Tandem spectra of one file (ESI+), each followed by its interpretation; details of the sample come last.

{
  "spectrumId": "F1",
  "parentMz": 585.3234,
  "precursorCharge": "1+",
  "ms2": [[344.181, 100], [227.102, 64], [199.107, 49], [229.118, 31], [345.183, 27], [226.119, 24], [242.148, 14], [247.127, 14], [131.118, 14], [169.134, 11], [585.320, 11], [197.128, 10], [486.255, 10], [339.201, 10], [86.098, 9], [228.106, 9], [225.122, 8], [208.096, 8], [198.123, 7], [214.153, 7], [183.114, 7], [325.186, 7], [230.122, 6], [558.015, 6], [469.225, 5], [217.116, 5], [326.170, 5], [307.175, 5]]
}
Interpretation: Likely formula C26H44N6O9 ([M+H]+, ion C26H45N6O9+). Estimated probability 0.99. tR 227 s.
Peaks:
86.098 = C5H12N+
131.118 = C6H15N2O+
169.134 = C9H17N2O+
183.114 = C9H15N2O2+
197.128 = C10H17N2O2+
199.107 = C9H15N2O3+
208.096 = C11H14NO3+
226.119 = C10H16N3O3+
247.127 = C10H19N2O5+
486.255 = C21H36N5O8+ (loss of C5H9NO)
585.320 = precursor

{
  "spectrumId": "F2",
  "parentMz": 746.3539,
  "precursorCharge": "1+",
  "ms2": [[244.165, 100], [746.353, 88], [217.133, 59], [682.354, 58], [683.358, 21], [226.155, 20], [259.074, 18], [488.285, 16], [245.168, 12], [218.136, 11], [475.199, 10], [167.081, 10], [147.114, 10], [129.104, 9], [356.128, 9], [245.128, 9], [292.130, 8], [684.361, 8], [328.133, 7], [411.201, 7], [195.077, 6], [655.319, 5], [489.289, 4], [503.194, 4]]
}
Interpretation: Likely formula C35H51N7O9S ([M+H]+, ion C35H52N7O9S+). Likely class: Polypeptides. Estimated probability 0.96. tR 234 s.
Peaks:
129.104 = C6H13N2O+
147.114 = C6H15N2O2+
167.081 = C8H11N2O2+
195.077 = C9H11N2O3+
217.133 = C13H17N2O+
226.155 = C11H20N3O2+
244.165 = C11H22N3O3+
245.128 = C14H17N2O2+
746.353 = precursor
Structure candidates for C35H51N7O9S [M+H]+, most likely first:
CS(=O)CCC(NC(=O)C1CCC(=O)N1)C(=O)N1CCCC1C(=O)NC(Cc1ccccc1)C(=O)N1CCCC1C(=O)NC(CCCCN)C(=O)O (in silico) (0.20)
not listed (0.80)

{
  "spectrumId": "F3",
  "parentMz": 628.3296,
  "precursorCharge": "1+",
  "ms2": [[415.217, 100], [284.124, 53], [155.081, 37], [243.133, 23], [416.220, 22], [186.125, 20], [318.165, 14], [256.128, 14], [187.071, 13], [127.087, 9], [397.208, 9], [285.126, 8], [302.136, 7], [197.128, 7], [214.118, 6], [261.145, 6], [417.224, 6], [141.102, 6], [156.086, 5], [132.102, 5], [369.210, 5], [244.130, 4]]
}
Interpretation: Likely formula C27H45N7O10 ([M+H]+, ion C27H46N7O10+). Estimated probability 0.98. tR 235 s.
Peaks:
127.087 = C6H11N2O+
132.102 = C6H14NO2+
141.102 = C7H13N2O+
155.081 = C7H11N2O2+
186.125 = C8H16N3O2+
Structure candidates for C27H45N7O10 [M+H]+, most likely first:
CCC(C)C(NC(=O)C(CCC(=O)O)NC(=O)CNC(=O)C1CCCN1C(=O)C(NC(=O)C(N)CC(N)=O)C(C)C)C(=O)O (in silico) (0.08)
CC(C)CC(NC(=O)C(CCC(=O)O)NC(=O)CNC(=O)C1CCCN1C(=O)C(NC(=O)C(N)CC(N)=O)C(C)C)C(=O)O (in silico) (0.03)
not listed (0.89)

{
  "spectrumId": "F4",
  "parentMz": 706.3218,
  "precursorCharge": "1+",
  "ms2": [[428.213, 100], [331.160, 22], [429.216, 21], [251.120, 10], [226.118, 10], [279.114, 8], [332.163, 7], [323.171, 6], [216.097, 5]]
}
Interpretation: Likely formula C32H47N7O9S ([M+H]+, ion C32H48N7O9S+). Likely class: Polypeptides. Estimated probability 0.98. tR 236 s.
Structure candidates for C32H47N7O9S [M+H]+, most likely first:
CSCCC(N)C(=O)NC(Cc1ccccc1)C(=O)N1CCCC1C(=O)N1CCCC1C(=O)NC(CCC(N)=O)C(=O)NC(CO)C(=O)O (in silico) (0.21)
not listed (0.79)

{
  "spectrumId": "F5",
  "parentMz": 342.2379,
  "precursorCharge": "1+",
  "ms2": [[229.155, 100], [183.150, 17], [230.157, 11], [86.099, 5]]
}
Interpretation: diprotin A, CCC(C)C(N)C(=O)N1CCCC1C(=O)NC(C(=O)O)C(C)CC or a close isomer (C17H31N3O4, [M+H]+). Likely class: Carboxylic acids and derivatives. Estimated probability 0.94. tR 240 s.
Peaks:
183.150 = C10H19N2O+
229.155 = C11H21N2O3+
Structure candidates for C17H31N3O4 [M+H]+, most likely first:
diprotin A, CCC(C)C(N)C(=O)N1CCCC1C(=O)NC(C(=O)O)C(C)CC (0.19)
Leu-Pro-Ile, CCC(C)C(NC(=O)C1CCCN1C(=O)C(N)CC(C)C)C(=O)O (0.07)
Ile-Pro-Leu, CCC(C)C(N)C(=O)N1CCCC1C(=O)NC(CC(C)C)C(=O)O (0.06)
Leu-Pro-Leu, CC(C)CC(N)C(=O)N1CCCC1C(=O)NC(CC(C)C)C(=O)O (0.05)
not listed (0.63)

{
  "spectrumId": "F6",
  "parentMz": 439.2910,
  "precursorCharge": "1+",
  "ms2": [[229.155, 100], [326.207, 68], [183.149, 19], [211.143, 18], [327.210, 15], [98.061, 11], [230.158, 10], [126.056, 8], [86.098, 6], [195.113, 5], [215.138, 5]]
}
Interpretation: Likely formula C22H38N4O5 ([M+H]+, ion C22H39N4O5+). Likely class: Polypeptides. Estimated probability 0.97. tR 260 s.
Peaks:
86.098 = C5H12N+
98.061 = C5H8NO+
126.056 = C6H8NO2+
183.149 = C10H19N2O+
195.113 = C10H15N2O2+
215.138 = C10H19N2O3+
229.155 = C11H21N2O3+
326.207 = C16H28N3O4+
Structure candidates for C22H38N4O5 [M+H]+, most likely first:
CC(C)CC(N)C(=O)N1CCCC1C(=O)N1CCCC1C(=O)NC(CC(C)C)C(=O)O (0.09)
CCC(C)C(N)C(=O)N1CCCC1C(=O)N1CCCC1C(=O)NC(CC(C)C)C(=O)O (in silico) (0.07)
CCC(C)C(NC(=O)C1CCCN1C(=O)C1CCCN1C(=O)C(N)CC(C)C)C(=O)O (in silico) (0.04)
CCC(C)C(N)C(=O)N1CCCC1C(=O)N1CCCC1C(=O)NC(C(=O)O)C(C)CC (in silico) (0.04)
not listed (0.76)

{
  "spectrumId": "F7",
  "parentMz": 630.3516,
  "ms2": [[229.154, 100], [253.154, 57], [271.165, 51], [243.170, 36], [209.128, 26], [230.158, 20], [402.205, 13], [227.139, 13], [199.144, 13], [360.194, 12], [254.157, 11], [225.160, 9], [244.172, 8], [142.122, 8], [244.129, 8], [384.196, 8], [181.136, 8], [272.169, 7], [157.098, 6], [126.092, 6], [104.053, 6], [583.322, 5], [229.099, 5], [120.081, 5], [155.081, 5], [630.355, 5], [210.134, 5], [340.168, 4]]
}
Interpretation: No annotation. tR 319 s.

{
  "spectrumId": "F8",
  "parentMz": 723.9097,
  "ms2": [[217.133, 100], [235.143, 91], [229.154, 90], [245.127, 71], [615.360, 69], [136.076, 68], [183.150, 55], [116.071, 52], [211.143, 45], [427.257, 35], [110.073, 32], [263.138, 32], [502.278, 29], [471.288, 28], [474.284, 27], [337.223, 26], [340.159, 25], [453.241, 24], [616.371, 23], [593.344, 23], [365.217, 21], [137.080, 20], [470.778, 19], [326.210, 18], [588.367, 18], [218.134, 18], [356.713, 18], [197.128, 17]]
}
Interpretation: Unassigned. tR 334 s.

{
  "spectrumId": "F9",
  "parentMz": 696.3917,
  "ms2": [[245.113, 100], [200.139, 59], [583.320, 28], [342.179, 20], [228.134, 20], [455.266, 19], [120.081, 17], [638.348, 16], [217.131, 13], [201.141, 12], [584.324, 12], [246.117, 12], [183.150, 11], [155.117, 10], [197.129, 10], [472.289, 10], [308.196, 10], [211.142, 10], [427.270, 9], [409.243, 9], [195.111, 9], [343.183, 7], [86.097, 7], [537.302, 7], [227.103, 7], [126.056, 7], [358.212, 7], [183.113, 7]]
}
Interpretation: Unknown. tR 335 s.

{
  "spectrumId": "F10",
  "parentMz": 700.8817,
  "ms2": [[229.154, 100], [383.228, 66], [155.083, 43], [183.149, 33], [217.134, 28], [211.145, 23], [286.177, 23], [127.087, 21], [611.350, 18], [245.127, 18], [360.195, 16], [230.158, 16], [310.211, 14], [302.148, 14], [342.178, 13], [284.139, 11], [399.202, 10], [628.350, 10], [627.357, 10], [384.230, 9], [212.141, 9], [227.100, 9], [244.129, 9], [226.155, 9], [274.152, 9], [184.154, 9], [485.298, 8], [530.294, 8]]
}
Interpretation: No annotation. tR 349 s.

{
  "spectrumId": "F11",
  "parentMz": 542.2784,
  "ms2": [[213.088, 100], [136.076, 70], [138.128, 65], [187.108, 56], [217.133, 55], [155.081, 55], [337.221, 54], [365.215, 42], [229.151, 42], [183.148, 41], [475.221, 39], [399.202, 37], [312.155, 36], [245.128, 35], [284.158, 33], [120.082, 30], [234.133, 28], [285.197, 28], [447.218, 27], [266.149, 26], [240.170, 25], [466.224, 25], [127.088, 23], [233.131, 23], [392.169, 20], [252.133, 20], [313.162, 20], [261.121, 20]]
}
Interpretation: Unassigned. tR 351 s.

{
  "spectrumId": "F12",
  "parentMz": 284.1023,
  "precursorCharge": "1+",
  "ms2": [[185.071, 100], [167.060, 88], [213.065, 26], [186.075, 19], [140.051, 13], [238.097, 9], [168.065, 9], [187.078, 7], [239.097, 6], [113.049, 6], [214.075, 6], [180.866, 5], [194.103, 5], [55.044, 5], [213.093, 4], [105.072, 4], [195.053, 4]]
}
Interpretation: Likely formula C15H13N3O3 ([M+H]+, ion C15H14N3O3+). Likely class: Indoles and derivatives. Estimated probability 0.96. tR 359 s.
Peaks:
105.072 = C8H9+
140.051 = C10H6N+
167.060 = C11H7N2+
185.071 = C11H9N2O+ (loss of C4H5NO2)
213.065 = C12H9N2O2+ (loss of C3H5NO)
213.093 = C14H13O2+ (loss of CHN3O)
238.097 = C14H12N3O+ (loss of CH2O2)
Structure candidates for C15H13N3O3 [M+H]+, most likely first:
2-(9H-pyrido[3,4-b]indole-3-carbonylamino)propanoic acid, CC(NC(=O)c1cc2c(cn1)[nH]c1ccccc12)C(=O)O (0.51)
CC(NC(=O)c1nccc2c1[nH]c1ccccc12)C(=O)O (in silico) (0.08)
not listed (0.41)

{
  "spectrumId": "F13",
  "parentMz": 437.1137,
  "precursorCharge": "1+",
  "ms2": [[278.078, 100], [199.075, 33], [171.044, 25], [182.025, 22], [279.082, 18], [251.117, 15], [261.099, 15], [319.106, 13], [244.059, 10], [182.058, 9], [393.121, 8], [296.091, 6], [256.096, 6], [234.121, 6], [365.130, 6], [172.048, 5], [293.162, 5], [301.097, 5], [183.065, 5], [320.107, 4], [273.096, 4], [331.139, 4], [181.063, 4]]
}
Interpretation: Composition C21H22N2NaO5S+; not identified further. Estimated probability 1.00. tR 378 s.
Peaks:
182.058 = C10H9NNaO+
261.099 = C15H14N2NaO+
273.096 = C16H17O2S+
278.078 = C15H13NNaO3+
393.121 = C20H22N2NaO3S+ (loss of CO2)

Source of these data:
Mass spectrometer: maxis
Preparation in this study: Untargeted reversed-phase C18 HRLC-MS/MS on a Bruker maxis instrument.
Run details: medium: CA-MHB; run type: medium control
Data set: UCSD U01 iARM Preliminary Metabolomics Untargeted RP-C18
Tags: UCSD U01
